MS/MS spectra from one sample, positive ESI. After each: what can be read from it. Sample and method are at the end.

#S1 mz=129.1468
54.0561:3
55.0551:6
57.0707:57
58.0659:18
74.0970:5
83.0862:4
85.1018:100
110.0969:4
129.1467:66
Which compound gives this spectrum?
Unknown. Retention time: 1991 s.

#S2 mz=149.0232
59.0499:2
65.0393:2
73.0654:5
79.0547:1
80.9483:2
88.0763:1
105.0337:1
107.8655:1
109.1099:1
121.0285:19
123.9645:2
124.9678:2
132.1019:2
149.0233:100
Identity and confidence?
The ion is C8H5O3+. May be an in-source fragment. Retention time: 1993 s.
Assigned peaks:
  65.0393 C5H5+ loss of C3O3
  105.0337 C7H5O+ loss of CO2
  121.0285 C7H5O2+ loss of CO
  149.0233 C8H5O3+ (precursor)

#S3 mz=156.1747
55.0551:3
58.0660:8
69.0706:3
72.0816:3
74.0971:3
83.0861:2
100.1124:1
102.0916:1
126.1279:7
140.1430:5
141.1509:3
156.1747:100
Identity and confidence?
The ion is C10H22N+. Retention time: 1993 s.
Possible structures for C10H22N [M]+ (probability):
  1,1,4,4-tetramethylazepan-1-ium, CC1(C)CCC[N+](C)(C)CC1 (0.10)
  1,1,2,2,3,3-hexamethylpyrrolidin-1-ium, CC1(C)CC[N+](C)(C)C1(C)C (0.04)
  other (0.86)
Assigned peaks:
  55.0551 C4H7+ loss of C6H15N
  58.0660 C3H8N+ loss of C7H14
  69.0706 C5H9+ loss of C5H13N
  72.0816 C4H10N+ loss of C6H12
  74.0971 C4H12N+ loss of C6H10
  83.0861 C6H11+ loss of C4H11N
  100.1124 C6H14N+ loss of C4H8
  126.1279 C8H16N+ loss of C2H6
  140.1430 C9H18N+ loss of CH4
  156.1747 C10H22N+ (precursor)

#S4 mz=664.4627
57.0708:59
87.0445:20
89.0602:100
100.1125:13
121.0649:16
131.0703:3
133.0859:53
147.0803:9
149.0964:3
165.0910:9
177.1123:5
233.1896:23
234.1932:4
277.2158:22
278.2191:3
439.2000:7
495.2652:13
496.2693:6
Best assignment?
C34H66NO11+; most likely C34H62O11 as [M+NH4]+. No structure assigned. Retention time: 1994 s.
Possible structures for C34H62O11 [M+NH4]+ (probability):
  Oxtoxynol-10, CC(C)(C)CC(C)(C)c1ccc(OCCOCCOCCOCCOCCOCCOCCOCCOCCOCCO)cc1 (0.48)
  CCCCCCCCc1ccc(OCCOCCOCCOCCOCCOCCOCCOCCOCCOCCO)cc1 (0.10)
  other (0.42)
Assigned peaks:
  57.0708 C4H9+
  87.0445 C4H7O2+
  89.0602 C4H9O2+
  121.0649 C8H9O+
  133.0859 C6H13O3+
  147.0803 C10H11O+
  165.0910 C10H13O2+
  177.1123 C8H17O4+
  233.1896 C16H25O+
  277.2158 C18H29O2+

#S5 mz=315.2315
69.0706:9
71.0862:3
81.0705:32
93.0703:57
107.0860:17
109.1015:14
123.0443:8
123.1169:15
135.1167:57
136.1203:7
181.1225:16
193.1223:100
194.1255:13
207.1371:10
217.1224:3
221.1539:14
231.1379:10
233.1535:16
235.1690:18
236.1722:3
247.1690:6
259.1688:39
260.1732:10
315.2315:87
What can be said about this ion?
C21H31O2+; most likely C21H30O2 as [M+H]+. No structure assigned. Retention time: 1994 s.
Possible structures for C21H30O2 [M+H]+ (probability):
  delta9-Tetrahydrocannabinol, CCCCCc1cc(O)c2c(c1)OC(C)(C)C1CCC(C)=CC21 (0.21)
  Cannabidiol, C=C(C)C1CCC(C)=CC1c1c(O)cc(CCCCC)cc1O (0.19)
  Isotetrahydrocannabinol, C=C(C)C1CCC2(C)CC1c1c(O)cc(CCCCC)cc1O2 (0.04)
  C=C(C)C1CCC=C(C)C1c1c(O)cc(CCCCC)cc1O (0.04)
  CC=CC1CCC(C)=CC1c1c(O)cc(CCCCC)cc1O (0.04)
  other (0.48)
Assigned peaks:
  69.0706 C5H9+
  81.0705 C6H9+
  93.0703 C7H9+
  107.0860 C8H11+
  109.1015 C8H13+
  123.0443 C7H7O2+ loss of C14H24
  123.1169 C9H15+ loss of C12H16O2
  135.1167 C10H15+ loss of C11H16O2
  181.1225 C11H17O2+ loss of C10H14
  193.1223 C12H17O2+ loss of C9H14
  207.1371 C13H19O2+ loss of C8H12
  221.1539 C14H21O2+ loss of C7H10
  231.1379 C15H19O2+ loss of C6H12
  233.1535 C15H21O2+ loss of C6H10
  235.1690 C15H23O2+ loss of C6H8
  247.1690 C16H23O2+ loss of C5H8
  259.1688 C17H23O2+ loss of C4H8
  315.2315 C21H31O2+ (precursor)

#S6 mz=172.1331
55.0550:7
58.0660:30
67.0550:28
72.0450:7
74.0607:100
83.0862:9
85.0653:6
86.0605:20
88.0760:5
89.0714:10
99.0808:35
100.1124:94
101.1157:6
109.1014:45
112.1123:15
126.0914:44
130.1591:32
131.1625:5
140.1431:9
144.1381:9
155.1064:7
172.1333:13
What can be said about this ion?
The ion is C9H18NO2+. Retention time: 1994 s.
Assigned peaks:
  55.0550 C4H7+ loss of C5H11NO2
  67.0550 C5H7+ loss of C4H11NO2
  83.0862 C6H11+ loss of C3H7NO2
  85.0653 C5H9O+ loss of C4H9NO
  99.0808 C6H11O+ loss of C3H7NO
  109.1014 C8H13+ loss of CH5NO2
  155.1064 C9H15O2+ loss of NH3
  172.1333 C9H18NO2+ (precursor)

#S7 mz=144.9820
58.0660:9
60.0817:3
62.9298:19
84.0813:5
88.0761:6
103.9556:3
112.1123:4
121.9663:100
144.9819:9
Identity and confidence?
Unknown. Retention time: 1995 s.

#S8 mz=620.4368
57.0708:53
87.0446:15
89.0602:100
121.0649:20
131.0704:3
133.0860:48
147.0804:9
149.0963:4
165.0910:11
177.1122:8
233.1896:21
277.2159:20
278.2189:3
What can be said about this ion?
C32H62NO10+; most likely C32H58O10 as [M+NH4]+. No structure assigned. Retention time: 1995 s.
Possible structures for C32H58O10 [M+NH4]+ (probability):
  Igepal CA, CC(C)(C)CC(C)(C)c1ccc(OCCOCCOCCOCCOCCOCCOCCOCCOCCO)cc1 (0.48)
  CCCCCCCCc1ccc(OCCOCCOCCOCCOCCOCCOCCOCCOCCO)cc1 (0.10)
  other (0.42)
Assigned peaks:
  57.0708 C4H9+
  87.0446 C4H7O2+
  89.0602 C4H9O2+
  121.0649 C8H9O+
  133.0860 C6H13O3+
  147.0804 C10H11O+
  165.0910 C10H13O2+
  177.1122 C8H17O4+
  233.1896 C16H25O+
  277.2159 C18H29O2+

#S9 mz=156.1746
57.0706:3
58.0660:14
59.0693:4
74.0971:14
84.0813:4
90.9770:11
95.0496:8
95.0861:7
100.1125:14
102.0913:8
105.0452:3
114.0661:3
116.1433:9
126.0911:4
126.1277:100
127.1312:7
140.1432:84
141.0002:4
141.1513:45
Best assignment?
The ion is C10H22N+. Retention time: 1995 s.
Assigned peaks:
  58.0660 C3H8N+ loss of C7H14
  74.0971 C4H12N+ loss of C6H10
  100.1125 C6H14N+ loss of C4H8
  116.1433 C7H18N+ loss of C3H4
  126.1277 C8H16N+ loss of C2H6
  140.1432 C9H18N+ loss of CH4

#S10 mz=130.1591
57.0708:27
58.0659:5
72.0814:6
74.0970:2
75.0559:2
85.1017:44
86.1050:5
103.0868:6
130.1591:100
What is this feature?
The ion is C8H20N+. Likely class: Organonitrogen compounds. Retention time: 1996 s.
Assigned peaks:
  57.0708 C4H9+ loss of C4H11N
  58.0659 C3H8N+ loss of C5H12
  72.0814 C4H10N+ loss of C4H10
  74.0970 C4H12N+ loss of C4H8
  85.1017 C6H13+ loss of C2H7N
  130.1591 C8H20N+ (precursor)

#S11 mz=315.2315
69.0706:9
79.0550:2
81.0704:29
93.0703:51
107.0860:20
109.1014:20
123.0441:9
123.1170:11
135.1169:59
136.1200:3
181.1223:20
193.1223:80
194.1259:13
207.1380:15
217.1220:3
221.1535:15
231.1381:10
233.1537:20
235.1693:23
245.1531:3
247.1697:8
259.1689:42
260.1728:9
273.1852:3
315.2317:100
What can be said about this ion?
C21H31O2+; most likely C21H30O2 as [M+H]+. No structure assigned. Retention time: 1996 s.
Possible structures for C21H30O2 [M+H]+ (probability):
  delta9-Tetrahydrocannabinol, CCCCCc1cc(O)c2c(c1)OC(C)(C)C1CCC(C)=CC21 (0.21)
  Cannabidiol, C=C(C)C1CCC(C)=CC1c1c(O)cc(CCCCC)cc1O (0.19)
  Isotetrahydrocannabinol, C=C(C)C1CCC2(C)CC1c1c(O)cc(CCCCC)cc1O2 (0.04)
  C=C(C)C1CCC=C(C)C1c1c(O)cc(CCCCC)cc1O (0.04)
  CC=CC1CCC(C)=CC1c1c(O)cc(CCCCC)cc1O (0.04)
  other (0.48)
Assigned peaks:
  69.0706 C5H9+
  81.0704 C6H9+
  93.0703 C7H9+
  107.0860 C8H11+
  109.1014 C8H13+
  123.0441 C7H7O2+ loss of C14H24
  123.1170 C9H15+ loss of C12H16O2
  135.1169 C10H15+ loss of C11H16O2
  181.1223 C11H17O2+ loss of C10H14
  193.1223 C12H17O2+ loss of C9H14
  207.1380 C13H19O2+ loss of C8H12
  221.1535 C14H21O2+ loss of C7H10
  231.1381 C15H19O2+ loss of C6H12
  233.1537 C15H21O2+ loss of C6H10
  235.1693 C15H23O2+ loss of C6H8
  247.1697 C16H23O2+ loss of C5H8
  259.1689 C17H23O2+ loss of C4H8
  315.2317 C21H31O2+ (precursor)

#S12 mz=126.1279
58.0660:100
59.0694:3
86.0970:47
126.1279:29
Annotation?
The ion is C8H16N+. May be an in-source fragment. Retention time: 1997 s.
Assigned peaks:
  58.0660 C3H8N+ loss of C5H8
  86.0970 C5H12N+ loss of C3H4
  126.1279 C8H16N+ (precursor)

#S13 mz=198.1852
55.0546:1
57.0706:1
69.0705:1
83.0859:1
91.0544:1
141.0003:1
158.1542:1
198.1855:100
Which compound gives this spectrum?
C12H24NO+; most likely C12H23NO as [M+H]+. No structure assigned. Retention time: 1998 s.
Assigned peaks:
  55.0546 C4H7+ loss of C8H17NO
  57.0706 C4H9+ loss of C8H15NO
  69.0705 C5H9+ loss of C7H15NO
  83.0859 C6H11+ loss of C6H13NO
  91.0544 C7H7+ loss of C5H17NO
  158.1542 C9H20NO+ loss of C3H4
  198.1855 C12H24NO+ (precursor)

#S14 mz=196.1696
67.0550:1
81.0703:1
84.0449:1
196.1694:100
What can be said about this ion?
The ion is C12H22NO+. Retention time: 1998 s.
Assigned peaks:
  67.0550 C5H7+ loss of C7H15NO
  81.0703 C6H9+ loss of C6H13NO
  84.0449 C4H6NO+ loss of C8H16
  196.1694 C12H22NO+ (precursor)

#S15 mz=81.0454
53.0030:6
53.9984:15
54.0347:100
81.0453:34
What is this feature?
Not annotated. Retention time: 1998 s.

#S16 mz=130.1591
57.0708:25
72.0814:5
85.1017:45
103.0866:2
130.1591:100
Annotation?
The ion is C8H20N+. Likely class: Organonitrogen compounds. Retention time: 1999 s.
Assigned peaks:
  57.0708 C4H9+ loss of C4H11N
  72.0814 C4H10N+ loss of C4H10
  85.1017 C6H13+ loss of C2H7N
  130.1591 C8H20N+ (precursor)

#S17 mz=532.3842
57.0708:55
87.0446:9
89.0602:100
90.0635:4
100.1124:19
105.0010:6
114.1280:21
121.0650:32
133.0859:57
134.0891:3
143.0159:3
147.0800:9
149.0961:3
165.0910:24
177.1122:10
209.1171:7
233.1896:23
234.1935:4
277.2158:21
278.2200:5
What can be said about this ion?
The ion is C28H54NO8+. Likely class: Benzene and substituted derivatives. Retention time: 1999 s.
Assigned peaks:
  57.0708 C4H9+
  87.0446 C4H7O2+
  121.0650 C8H9O+
  147.0800 C10H11O+
  165.0910 C10H13O2+
  209.1171 C12H17O3+
  233.1896 C16H25O+
  277.2158 C18H29O2+

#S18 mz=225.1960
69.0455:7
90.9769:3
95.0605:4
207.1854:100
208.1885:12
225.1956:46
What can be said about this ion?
C13H25N2O+; most likely C13H24N2O as [M+H]+. No structure assigned. Retention time: 2000 s.
Possible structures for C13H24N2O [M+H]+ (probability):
  1-(1H-imidazol-2-yl)decan-1-ol, CCCCCCCCCC(O)c1ncc[nH]1 (0.36)
  1-(1H-imidazol-2-yl)decan-2-ol, CCCCCCCCC(O)Cc1ncc[nH]1 (0.12)
  CCCCCCCCCC(O)c1cnc[nH]1 (in silico) (0.04)
  other (0.48)
Assigned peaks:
  69.0455 C3H5N2+ loss of C10H20O
  95.0605 C5H7N2+ loss of C8H18O
  207.1854 C13H23N2+ loss of H2O
  225.1956 C13H25N2O+ (precursor)

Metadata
Species named by the depositors: Water
Preparation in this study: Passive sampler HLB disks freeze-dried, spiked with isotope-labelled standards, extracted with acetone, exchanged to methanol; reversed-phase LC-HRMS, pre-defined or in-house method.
Method: in-house method, reversed-phase LC-HRMS
Material: drinking water passive sampler extract
Keywords: Network
Accession: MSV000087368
